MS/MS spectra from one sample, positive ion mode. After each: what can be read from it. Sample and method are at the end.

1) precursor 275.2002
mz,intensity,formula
79.054,8,C6H7+ (loss of C12H20O2)
81.070,15,C6H9+ (loss of C12H18O2)
83.049,7,C5H7O+ (loss of C13H20O)
91.054,9,C7H7+ (loss of C11H20O2)
93.070,14,C7H9+ (loss of C11H18O2)
95.086,12,C7H11+ (loss of C11H16O2)
97.065,4,C6H9O+ (loss of C12H18O)
105.070,15,C8H9+ (loss of C10H18O2)
107.049,4,C7H7O+ (loss of C11H20O)
107.086,12,C8H11+ (loss of C10H16O2)
109.065,9,C7H9O+ (loss of C11H18O)
109.101,6,C8H13+ (loss of C10H14O2)
117.070,5,C9H9+ (loss of C9H18O2)
119.086,12,C9H11+ (loss of C9H16O2)
121.065,10,C8H9O+ (loss of C10H18O)
121.101,9,C9H13+ (loss of C9H14O2)
123.080,7,C8H11O+ (loss of C10H16O)
131.086,12,C10H11+ (loss of C8H16O2)
133.101,16,C10H13+ (loss of C8H14O2)
135.080,6,C9H11O+ (loss of C9H16O)
135.117,6,C10H15+ (loss of C8H12O2)
137.060,17,C8H9O2+ (loss of C10H18)
145.101,11,C11H13+ (loss of C7H14O2)
147.117,14,C11H15+ (loss of C7H12O2)
149.096,7,C10H13O+ (loss of C8H14O)
157.101,4,C12H13+ (loss of C6H14O2)
159.117,10,C12H15+ (loss of C6H12O2)
161.096,5,C11H13O+ (loss of C7H14O)
163.112,6,C11H15O+ (loss of C7H12O)
173.133,7,C13H17+ (loss of C5H10O2)
175.112,5,C12H15O+ (loss of C6H12O)
191.143,4,C13H19O+ (loss of C5H8O)
201.127,5,C14H17O+ (loss of C4H10O)
239.179,4,C18H23+ (loss of 2 H2O)
257.190,15,C18H25O+ (loss of H2O)
275.200,100,precursor
-> Composition C18H27O2+; not identified further. Class: Fatty Acyls. Confidence 1.00. Retention 298 s.

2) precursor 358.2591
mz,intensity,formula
79.054,26,C6H7+
81.070,67,C6H9+
83.086,36,C6H11+
91.054,23,C7H7+
93.070,36,C7H9+
95.049,21,C6H7O+
95.086,48,C7H11+
97.065,16,C6H9O+
97.101,31,C7H13+
107.086,37,C8H11+
109.101,39,C8H13+
111.081,23,C7H11O+
119.086,32,C9H11+
121.101,43,C9H13+
123.080,26,C8H11O+
125.096,42,C8H13O+
131.086,19,C10H11+
133.101,38,C10H13+
135.080,19,C9H11O+
135.118,22,
137.096,25,C9H13O+
145.101,17,C11H13+
149.060,64,C9H9O2+
149.096,24,C10H13O+
151.112,17,C10H15O+
163.112,30,C11H15O+ (loss of C8H21NO4)
173.120,29,C12H15N+•
179.107,17,C11H15O2+ (loss of C8H21NO3)
193.122,32,C12H17O2+ (loss of C7H19NO3)
203.128,17,C10H19O4+ (loss of C9H17NO)
273.185,37,C18H25O2+ (loss of CH11NO3)
291.195,100,C18H27O3+ (loss of CH9NO2)
292.198,27,
305.211,30,C19H29O3+ (loss of 2 H2O + NH3)
323.221,49,C19H31O4+ (loss of H2O + NH3)
324.225,16,
-> Composition C19H36NO5+; not identified further. Confidence 1.00. Retention 299 s.

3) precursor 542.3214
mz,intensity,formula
81.070,7,C6H9+
83.086,3,
86.097,28,C5H12N+
87.100,2,
93.070,2,
95.086,7,C7H11+
97.101,2,
104.107,3,
109.101,4,
123.117,3,
146.982,100,C2H5NaO4P+
147.985,3,
337.273,27,
338.277,8,
359.256,6,C21H36NaO3+ (loss of C5H14NO4P)
483.248,52,C23H41NaO7P+ (loss of C3H9N)
484.252,16,
542.322,25,precursor
-> Likely formula C26H50NO7P ([M+Na]+, ion C26H50NNaO7P+). Class: Glycerophospholipids. Confidence 0.97. Retention 300 s.

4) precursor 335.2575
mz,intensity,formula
79.054,29,C6H7+
81.070,80,C6H9+
82.073,5,
83.086,10,C6H11+
91.054,15,C7H7+
93.070,45,C7H9+
94.073,4,
95.086,75,C7H11+
96.089,6,
97.065,5,C6H9O+
97.101,6,C7H13+
105.070,16,C8H9+
107.086,29,C8H11+
109.101,38,C8H13+
110.105,4,
117.070,5,C9H9+
119.086,15,C9H11+
121.101,29,C9H13+
123.117,13,C9H15+
125.096,4,C8H13O+
131.086,10,C10H11+
133.101,13,C10H13+
135.117,22,C10H15+
137.096,16,C9H13O+ (loss of C12H22O2)
137.132,4,C10H17+ (loss of C11H18O3)
145.101,9,C11H13+ (loss of C10H22O3)
147.117,10,C11H15+ (loss of C10H20O3)
149.133,12,C11H17+ (loss of C10H18O3)
159.117,7,C12H15+ (loss of C9H20O3)
161.133,8,C12H17+ (loss of C9H18O3)
163.148,5,C12H19+ (loss of C9H16O3)
173.133,7,C13H17+ (loss of C8H18O3)
187.148,4,C14H19+ (loss of C7H16O3)
243.211,6,C18H27+ (loss of C3H8O3)
261.221,11,C18H29O+ (loss of C3H6O2)
335.257,100,precursor
-> Composition C21H35O3+; not identified further. Possibly formed in the source. Confidence 1.00. Retention 303 s.

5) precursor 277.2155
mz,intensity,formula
79.054,59,C6H7+ (loss of C12H22O2)
81.070,33,C6H9+ (loss of C12H20O2)
83.086,9,C6H11+ (loss of C12H18O2)
91.054,16,C7H7+ (loss of C11H22O2)
93.070,100,C7H9+ (loss of C11H20O2)
94.073,8,
95.086,29,C7H11+ (loss of C11H18O2)
97.101,6,C7H13+ (loss of C11H16O2)
105.070,13,C8H9+ (loss of C10H20O2)
107.086,61,C8H11+ (loss of C10H18O2)
108.089,6,
109.101,19,C8H13+ (loss of C10H16O2)
117.070,5,C9H9+ (loss of C9H20O2)
119.086,14,C9H11+ (loss of C9H18O2)
121.101,66,C9H13+ (loss of C9H16O2)
122.105,8,
123.117,5,C9H15+ (loss of C9H14O2)
131.086,6,C10H11+ (loss of C8H18O2)
133.101,19,C10H13+ (loss of C8H16O2)
135.117,80,C10H15+ (loss of C8H14O2)
136.120,11,
137.060,5,C8H9O2+ (loss of C10H20)
145.101,5,C11H13+ (loss of C7H16O2)
147.044,24,
147.117,12,C11H15+ (loss of C7H14O2)
149.133,31,C11H17+ (loss of C7H12O2)
150.136,5,
159.117,6,C12H15+ (loss of C6H14O2)
161.133,7,C12H17+ (loss of C6H12O2)
163.148,9,C12H19+ (loss of C6H10O2)
165.055,31,
171.117,5,
203.106,6,
221.117,15,
235.169,5,C15H23O2+ (loss of C3H6)
277.216,66,precursor
-> Composition C18H29O2+; not identified further. Confidence 1.00. Retention 303 s.

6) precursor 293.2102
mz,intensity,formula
79.054,9,C6H7+
81.070,19,C6H9+
83.086,6,C6H11+
91.054,9,C7H7+
93.070,16,C7H9+
95.049,12,C6H7O+ (loss of C12H22O2)
95.086,14,C7H11+ (loss of C11H18O3)
98.060,7,
105.070,15,C8H9+ (loss of C10H20O3)
107.086,14,C8H11+ (loss of C10H18O3)
109.065,7,C7H9O+ (loss of C11H20O2)
109.101,11,C8H13+ (loss of C10H16O3)
119.085,12,C9H11+ (loss of C9H18O3)
121.065,5,C8H9O+ (loss of C10H20O2)
121.101,9,C9H13+ (loss of C9H16O3)
123.081,5,C8H11O+ (loss of C10H18O2)
131.086,11,C10H11+ (loss of C8H18O3)
133.101,18,C10H13+ (loss of C8H16O3)
135.117,9,C10H15+ (loss of C8H14O3)
145.101,11,C11H13+ (loss of C7H16O3)
147.117,15,C11H15+ (loss of C7H14O3)
149.096,7,C10H13O+ (loss of C8H16O2)
151.112,10,C10H15O+ (loss of C8H14O2)
159.117,7,C12H15+ (loss of C6H14O3)
163.112,9,C11H15O+ (loss of C7H14O2)
165.128,8,C11H17O+ (loss of C7H12O2)
173.133,6,C13H17+ (loss of C5H12O3)
177.127,42,C12H17O+ (loss of C6H12O2)
181.049,6,
209.117,7,C12H17O3+ (loss of C6H12)
237.112,14,
257.190,11,C18H25O+ (loss of 2 H2O)
275.200,75,C18H27O2+ (loss of H2O)
276.204,20,
277.220,10,
293.211,100,precursor
-> Composition C18H29O3+; not identified further. Confidence 0.98. Retention 304 s.

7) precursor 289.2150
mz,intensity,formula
79.054,23,C6H7+
81.070,41,C6H9+
83.049,11,C5H7O+
83.086,19,C6H11+
91.054,48,C7H7+ (loss of C12H22O2)
93.070,30,C7H9+ (loss of C12H20O2)
95.049,22,C6H7O+ (loss of C13H22O)
95.086,32,C7H11+ (loss of C12H18O2)
97.101,11,C7H13+ (loss of C12H16O2)
105.070,83,C8H9+ (loss of C11H20O2)
107.086,28,C8H11+ (loss of C11H18O2)
109.065,21,C7H9O+ (loss of C12H20O)
109.102,16,
117.070,22,C9H9+ (loss of C10H20O2)
119.086,79,C9H11+ (loss of C10H18O2)
121.101,22,C9H13+ (loss of C10H16O2)
123.080,11,C8H11O+ (loss of C11H18O)
125.096,11,C8H13O+ (loss of C11H16O)
131.085,37,C10H11+ (loss of C9H18O2)
133.101,100,C10H13+ (loss of C9H16O2)
135.081,24,C9H11O+ (loss of C10H18O)
135.118,14,
145.101,57,C11H13+ (loss of C8H16O2)
147.081,12,C10H11O+ (loss of C9H18O)
147.117,64,C11H15+ (loss of C8H14O2)
149.098,11,
157.101,19,C12H13+ (loss of C7H16O2)
159.117,48,C12H15+ (loss of C7H14O2)
161.133,28,C12H17+ (loss of C7H12O2)
171.117,17,C13H15+ (loss of C6H14O2)
173.133,31,C13H17+ (loss of C6H12O2)
183.117,13,
197.132,11,
239.184,19,
257.190,34,C18H25O+ (loss of CH4O)
273.185,22,C18H25O2+ (loss of CH4)
-> Ion C19H29O2+; neutral C19H28O2, RDBE 6; structure open. Retention 304 s.

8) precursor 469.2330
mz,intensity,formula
79.054,6,C6H7+
81.070,14,C6H9+
83.086,2,
91.054,3,
93.070,7,C7H9+
95.086,13,C7H11+
105.070,3,
107.086,5,C8H11+
109.101,6,C8H13+
119.085,3,
121.101,5,C9H13+
123.117,2,
133.101,2,
134.982,100,CH5NaO4P+
135.117,3,
209.019,3,
216.160,3,
314.277,2,
335.258,31,C21H35O3+ (loss of CH4NaO4P)
336.261,9,
357.240,12,
358.244,4,
375.250,2,
469.232,46,precursor
-> Likely formula C22H39O7P ([M+Na]+, ion C22H39NaO7P+). Confidence 0.98. Retention 305 s.

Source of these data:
Organism or sample type: Zea mays
Mass spectrometer: Q-Exactive
Preparation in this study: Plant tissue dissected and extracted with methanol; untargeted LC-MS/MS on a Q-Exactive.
Material: corn plant tissue
Treatment: untreated control
Extract: methanol
Project: Corn-Bacillus Interaction V
Keywords: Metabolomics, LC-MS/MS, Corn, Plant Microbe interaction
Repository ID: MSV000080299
